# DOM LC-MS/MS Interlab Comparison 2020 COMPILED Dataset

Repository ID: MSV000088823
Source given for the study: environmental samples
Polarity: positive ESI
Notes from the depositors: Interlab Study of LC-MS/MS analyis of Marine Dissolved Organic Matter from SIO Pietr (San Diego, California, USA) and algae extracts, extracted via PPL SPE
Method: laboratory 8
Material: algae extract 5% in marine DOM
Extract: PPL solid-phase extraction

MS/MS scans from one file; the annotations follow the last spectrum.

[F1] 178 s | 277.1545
- ABUNDANT [> 30 %]: 120.0810 [C8H10N+], 130.0863 [C6H12NO2+]
- LESS ABUNDANT [10–30 %]: 277.1543 [C15H21N2O3+ (precursor)]
- LOW ABUNDANCE [≤ 10 %]: 70.0658 [C4H8N+]
[F2] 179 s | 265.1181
- ABUNDANT [> 30 %]: 247.1076 [C13H15N2O3+], 265.1181 [C13H17N2O4+ (precursor)]
- LESS ABUNDANT [10–30 %]: 237.1233 [C12H17N2O3+]
- LOW ABUNDANCE [≤ 10 %]: 121.1010 [C9H13+], 139.1121 [C9H15O+], 174.0787 [C10H10N2O+•], 177.0908 [C11H13O2+], 191.1180 [C11H15N2O+], 192.1018 [C11H14NO2+], 203.1177 [C12H15N2O+], 205.0859 [C12H13O3+], 205.0970 [C11H13N2O2+], 219.1016, 219.1126 [C12H15N2O2+], 220.0968 [C12H14NO3+], 220.1330, 220.9219, 233.0920 [C12H13N2O3+], 233.1280, 247.0712, 247.1441, 248.0912 [C13H14NO4+]
[F3] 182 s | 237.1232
- ABUNDANT [> 30 %]: 237.1231 [C12H17N2O3+ (precursor)]
- LESS ABUNDANT [10–30 %]: 117.0549 [C5H9O3+]
- LOW ABUNDANCE [≤ 10 %]: 59.0499 [C3H7O+], 87.0446 [C4H7O2+], 96.0449 [C5H6NO+], 103.0394 [C4H7O3+], 149.0962 [C10H13O+], 163.0754 [C10H11O2+], 163.0865 [C9H11N2O+], 177.0660 [C9H9N2O2+], 177.1026 [C10H13N2O+], 191.0706 [C11H11O3+], 191.1070, 192.1024 [C11H14NO2+], 205.0963, 205.1066, 213.9230, 219.0760, 219.1019, 219.1132 [C12H15N2O2+], 220.0968 [C12H14NO3+], 220.9267
[F4] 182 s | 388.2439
- ABUNDANT [> 30 %]: 86.0970 [C5H12N+], 176.0917 [C7H14NO4+], 185.1649 [C10H21N2O+]
- LESS ABUNDANT [10–30 %]: 72.0815 [C4H10N+], 116.0709 [C5H10NO2+], 144.0655 [C6H10NO3+], 213.1597 [C11H21N2O2+], 388.2473 [C18H34N3O6+ (precursor)]
- LOW ABUNDANCE [≤ 10 %]: 84.0450 [C4H6NO+], 158.0812 [C7H12NO3+], 159.0652 [C7H11O4+], 218.1776, 275.1600 [C12H23N2O5+]
[F5] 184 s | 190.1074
- ABUNDANT [> 30 %]: 137.0597 [C8H9O2+], 173.0809 [C8H13O4+]
- LESS ABUNDANT [10–30 %]: 155.0702 [C8H11O3+]
- LOW ABUNDANCE [≤ 10 %]: 81.0705 [C6H9+], 109.0650 [C7H9O+], 111.0443 [C6H7O2+], 127.0754 [C7H11O2+], 149.0234, 158.0464, 162.0917, 166.9431, 190.1070 [C8H16NO4+ (precursor)]
[F6] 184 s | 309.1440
- ABUNDANT [> 30 %]: 309.1447 [C15H21N2O5+ (precursor)]
- LESS ABUNDANT [10–30 %]: 180.1019 [C10H14NO2+], 249.1235 [C13H17N2O3+], 263.1392 [C14H19N2O3+], 291.1346 [C15H19N2O4+]
- LOW ABUNDANCE [≤ 10 %]: 102.0555 [C4H8NO2+], 120.0810 [C8H10N+], 124.0758 [C7H10NO+], 138.0913 [C8H12NO+], 202.1220, 203.1068 [C13H15O2+], 217.0860 [C13H13O3+], 231.1131 [C13H15N2O2+], 235.1079 [C12H15N2O3+], 246.1128 [C14H16NO3+], 263.1035 [C13H15N2O4+], 264.1233 [C14H18NO4+], 274.1075 [C15H16NO4+], 277.0815, 277.1175, 291.0991, 292.1172
[F7] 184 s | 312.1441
- ABUNDANT [> 30 %]: 266.1385 [C14H20NO4+], 312.1438 [C15H22NO6+ (precursor)]
- LESS ABUNDANT [10–30 %]: 74.0243 [C2H4NO2+], 161.0961 [C11H13O+], 193.1224 [C12H17O2+], 220.1331 [C13H18NO2+], 248.1280 [C14H18NO3+]
- LOW ABUNDANCE [≤ 10 %]: 80.0501 [C5H6N+], 88.0398 [C3H6NO2+], 95.0860 [C7H11+], 119.0857 [C9H11+], 126.0551 [C6H8NO2+], 133.1012 [C10H13+], 152.0706 [C8H10NO2+], 175.1118 [C12H15O+], 191.1067 [C12H15O2+], 198.0761 [C9H12NO4+], 202.1227 [C13H16NO+], 203.1067 [C13H15O2+], 217.0941, 230.1174 [C14H16NO2+], 294.1331 [C15H20NO5+]
[F8] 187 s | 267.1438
- ABUNDANT [> 30 %]: 117.0548 [C5H9O3+]
- LESS ABUNDANT [10–30 %]: 59.0499 [C3H7O+], 89.0602 [C4H9O2+], 133.0860 [C6H13O3+]
- LOW ABUNDANCE [≤ 10 %]: 161.0809 [C7H13O4+]
[F9] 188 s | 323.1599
- ABUNDANT [> 30 %]: 120.0809 [C8H10N+], 180.1018 [C10H14NO2+]
- LESS ABUNDANT [10–30 %]: 84.0449 [C4H6NO+], 323.1600 [C16H23N2O5+ (precursor)]
- LOW ABUNDANCE [≤ 10 %]: 121.0649 [C8H9O+], 144.0655 [C6H10NO3+], 163.0752 [C10H11O2+], 186.0913 [C12H12NO+], 246.1124 [C14H16NO3+], 306.1333 [C16H20NO5+]
[F10] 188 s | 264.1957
- ABUNDANT [> 30 %]: 91.0547 [C7H7+], 264.1956 [C16H26NO2+ (precursor)]
- LESS ABUNDANT [10–30 %]: 172.1331 [C9H18NO2+]
- LOW ABUNDANCE [≤ 10 %]: 58.0659 [C3H8N+], 69.0705 [C5H9+], 129.0912 [C7H13O2+], 246.1115
[F11] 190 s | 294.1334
- ABUNDANT [> 30 %]: 262.1072 [C14H16NO4+], 294.1333 [C15H20NO5+ (precursor)]
- LESS ABUNDANT [10–30 %]: 99.0445 [C5H7O2+], 276.1226 [C15H18NO4+]
- LOW ABUNDANCE [≤ 10 %]: 202.0861 [C12H12NO2+], 216.1021 [C13H14NO2+], 220.9259, 230.0811 [C13H12NO3+], 230.1171 [C14H16NO2+], 234.1123 [C13H16NO3+], 244.0965 [C14H14NO3+], 247.9678, 248.0916 [C13H14NO4+], 248.1284 [C14H18NO3+], 248.1638, 252.9733, 253.1182, 262.1432, 270.9832, 276.0859, 276.1576, 276.1957
[F12] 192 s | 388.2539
- ABUNDANT [> 30 %]: 89.0602 [C4H9O2+], 133.0860 [C6H13O3+], 371.2273 [C16H35O9+]
- LESS ABUNDANT [10–30 %]: 177.1121 [C8H17O4+], 219.2044, 388.2489
- LOW ABUNDANCE [≤ 10 %]: 221.1387, 327.2012 [C14H31O8+]
[F13] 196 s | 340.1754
- ABUNDANT [> 30 %]: 280.1542 [C15H22NO4+], 340.1752 [C17H26NO6+ (precursor)]
- LESS ABUNDANT [10–30 %]: 80.0501 [C5H6N+], 88.0398 [C3H6NO2+]
- LOW ABUNDANCE [≤ 10 %]: 95.0860 [C7H11+], 102.0554 [C4H8NO2+], 140.0706 [C7H10NO2+], 161.0961 [C11H13O+], 166.0862 [C9H12NO2+], 175.1117 [C12H15O+], 177.0910 [C11H13O2+], 202.1227 [C13H16NO+], 203.1068 [C13H15O2+], 205.1223 [C13H17O2+], 206.1177 [C12H16NO2+], 207.1379 [C13H19O2+], 220.1331 [C13H18NO2+], 230.1175 [C14H16NO2+], 234.1488 [C14H20NO2+], 248.1283 [C14H18NO3+], 262.1437 [C15H20NO3+], 294.1700 [C16H24NO4+]
[F14] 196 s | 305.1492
- ABUNDANT [> 30 %]: 98.0605 [C5H8NO+], 305.1496 [C16H21N2O4+ (precursor)]
- LESS ABUNDANT [10–30 %]: 245.1285 [C14H17N2O2+], 287.1398 [C16H19N2O3+]
- LOW ABUNDANCE [≤ 10 %]: 95.0859 [C7H11+], 96.0894, 115.0392 [C5H7O3+], 120.0809 [C8H10N+], 131.0494 [C9H7O+], 141.1100, 172.1332, 173.1369, 197.1325 [C15H17+], 199.0752 [C13H11O2+], 203.0814 [C11H11N2O2+], 213.0910 [C14H13O2+], 241.0858 [C15H13O3+], 259.1083 [C14H15N2O3+], 269.0808, 273.1242 [C15H17N2O3+], 287.0657, 287.1045
[F15] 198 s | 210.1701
- ABUNDANT [> 30 %]: 59.0499 [C3H7O+]
- LESS ABUNDANT [10–30 %]: 117.0913 [C6H13O2+], 192.1017, 193.1436 [C9H21O4+]
- LOW ABUNDANCE [≤ 10 %]: 57.0343 [C3H5O+], 117.0550, 141.0005, 150.0550, 150.0915, 164.1070, 166.0500, 168.1021, 178.0505, 178.0862, 182.0815, 192.0659
[F16] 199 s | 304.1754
- ABUNDANT [> 30 %]: 95.0860 [C7H11+], 115.0392 [C5H7O3+], 140.1068 [C8H14NO+], 155.1067 [C9H15O2+], 172.1332 [C9H18NO2+], 182.1175 [C10H16NO2+], 304.1708
- LESS ABUNDANT [10–30 %]: 81.0704 [C6H9+], 82.0656 [C5H8N+], 98.0967 [C6H12N+], 123.0805 [C8H11O+], 125.0597 [C7H9O2+], 127.0753 [C7H11O2+], 167.1066 [C10H15O2+], 169.0858 [C9H13O3+], 220.9221, 220.9388, 220.9506, 251.1279 [C14H19O4+], 269.1023, 286.1076, 286.1443
[F17] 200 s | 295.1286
- ABUNDANT [> 30 %]: 295.1291 [C14H19N2O5+ (precursor)]
- LESS ABUNDANT [10–30 %]: 221.0920 [C11H13N2O3+], 235.1076 [C12H15N2O3+], 251.1391 [C13H19N2O3+], 277.1191 [C14H17N2O4+]
- LOW ABUNDANCE [≤ 10 %]: 124.0760 [C7H10NO+], 177.1024 [C10H13N2O+], 201.1021 [C12H13N2O+], 216.0869 [C9H14NO5+], 216.1003, 217.0860 [C13H13O3+], 217.0974 [C12H13N2O2+], 232.0970 [C13H14NO3+], 234.1125 [C13H16NO3+], 249.1238 [C13H17N2O3+], 250.1069 [C13H16NO4+], 253.1185 [C12H17N2O4+], 259.1090 [C14H15N2O3+], 263.1021 [C13H15N2O4+], 277.0822, 277.1561, 278.1029 [C14H16NO5+]
[F18] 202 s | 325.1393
- ABUNDANT [> 30 %]: 124.0759 [C7H10NO+], 275.1026 [C14H15N2O4+], 293.1131 [C14H17N2O5+], 307.1306, 325.1407 [C15H21N2O6+ (precursor)]
- LESS ABUNDANT [10–30 %]: 247.1084 [C13H15N2O3+], 265.1193 [C13H17N2O4+], 279.1356, 308.1131 [C15H18NO6+]
- LOW ABUNDANCE [≤ 10 %]: 164.0705 [C9H10NO2+], 196.0974 [C10H14NO3+], 219.1019 [C13H15O3+], 220.0970 [C12H14NO3+], 220.9423, 230.0808 [C13H12NO3+], 233.0926 [C12H13N2O3+], 248.0919 [C13H14NO4+], 261.1125, 262.1067, 280.1175 [C14H18NO5+], 289.1075, 307.1660
[F19] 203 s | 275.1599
- ABUNDANT [> 30 %]: 86.0970 [C5H12N+], 146.1176 [C7H16NO2+], 275.1603 [C12H23N2O5+ (precursor)]
- LESS ABUNDANT [10–30 %]: 84.0450 [C4H6NO+], 130.0500 [C5H8NO3+], 258.1336 [C12H20NO5+]
- LOW ABUNDANCE [≤ 10 %]: 184.1333 [C10H18NO2+], 198.1123 [C10H16NO3+], 212.1280 [C11H18NO3+], 257.1288
[F20] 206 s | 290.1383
- ABUNDANT [> 30 %]: 168.1019 [C9H14NO2+], 290.1380 [C16H20NO4+ (precursor)]
- LOW ABUNDANCE [≤ 10 %]: 82.0657 [C5H8N+], 105.0338 [C7H5O+], 150.0913 [C9H12NO+], 216.9587, 216.9720, 258.1327, 272.1271

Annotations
F1 (277.1545): Ion formula C15H21N2O3+; adduct and structure open. Likely class: Carboxylic acids and derivatives. (p = 0.99)
F2 (265.1181): Ion formula C13H17N2O4+; adduct and structure open. (p = 1.00)
F3 (237.1232): Ion formula C12H17N2O3+; adduct and structure open.
F4 (388.2439): C18H34N3O6+; most likely C18H33N3O6 as [M+H]+. No structure assigned. Likely class: Polypeptides. (p = 0.98)
F5 (190.1074): Ion formula C8H16NO4+; adduct and structure open. (p = 1.00)
F6 (309.1440): C15H21N2O5+; most likely C15H20N2O5 as [M+H]+. No structure assigned. (p = 0.83).
Structure candidates for C15H20N2O5 [M+H]+, most likely first: COC(=O)C(Cc1ccccc1)NC(=O)C(N)CCC(=O)O: 5%; COc1cc(C=CCNC(CCC(N)=O)C(=O)O)ccc1O: 4%; COC(=O)C(Cc1ccccc1)NC(CCC(N)=O)C(=O)O (in silico): 4%; something else: 87%
F7 (312.1441): Putatively 3-Pyrrolidineacetic acid, 2-carboxy-4-[(1Z,3E,5R)-5-carboxy-1-methyl-1,3-hexadien-1-yl]-, (2S,3S,4S)- (C15H21NO6, [M+H]+): CC(=CC=CC(C)C(=O)O)C1CNC(C(=O)O)C1CC(=O)O Stereochemistry is not determined. Class: Carboxylic acids and derivatives.
F8 (267.1438): C11H23O7+; most likely C11H22O7 as [M+H]+. No structure assigned. Likely class: Carboxylic acids and derivatives.
Structure candidates for C11H22O7 [M+H]+, most likely first: COC(=O)COCCOCCOCCOCCO: 26%; something else: 74%
F9 (323.1599): Ion formula C16H23N2O5+; adduct and structure open. Likely class: Carboxylic acids and derivatives. (p = 1.00)
F10 (264.1957): C16H26NO2+; most likely C16H26NO2 as [M]+. No structure assigned.
Structure candidates, most likely first: COC(=O)CCCCC[N+](C)(C)Cc1ccccc1 as [M]+ (in silico): 21%; methyl 6-[benzyl(ethyl)amino]hexanoate, CCN(CCCCCC(=O)OC)Cc1ccccc1 as [M+H]+: 9%; something else: 70%
F11 (294.1334): Ion formula C15H20NO5+; adduct and structure open. (p = 1.00)
F12 (388.2539): [M+NH4]+ of C16H34O9: Octaethylene glycol, OCCOCCOCCOCCOCCOCCOCCOCCO. Likely class: Organooxygen compounds. (p = 0.91).
Structure candidates for C16H34O9 [M+NH4]+, most likely first: Octaethylene glycol, OCCOCCOCCOCCOCCOCCOCCOCCO: 91%; something else: 9%
F13 (340.1754): C17H26NO6+; most likely C17H25NO6 as [M+H]+. No structure assigned. Likely class: Carboxylic acids and derivatives.
F14 (305.1492): Ion formula probably C16H21N2O4+.
F15 (210.1701): C9H24NO4+; most likely C9H20O4 as [M+NH4]+. No structure assigned. Likely class: Organooxygen compounds. (p = 0.98)
F16 (304.1754): Ion formula C14H26NO6+; adduct and structure open.
F17 (295.1286): Ion formula C14H19N2O5+; adduct and structure open. (p = 1.00)
F18 (325.1393): Ion formula C15H21N2O6+; adduct and structure open. (p = 1.00)
F19 (275.1599): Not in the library, but it fragments like gamma-Glutamylleucine (CC(C)CC(N=C(O)CCC(N)C(=O)O)C(=O)O) offset by +14.0157 = +CH2. (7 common, 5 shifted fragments) Ion C12H23N2O5+, neutral C12H22N2O5. Likely change: one more CH2 (methylated form or homolog).
F20 (290.1383): Level 3: C16H19NO4 | [M+H]+ | Benzoylecgonine or isomer | CN1C2CCC1C(C(=O)O)C(OC(=O)c1ccccc1)C2. Belongs to Benzene and substituted derivatives.
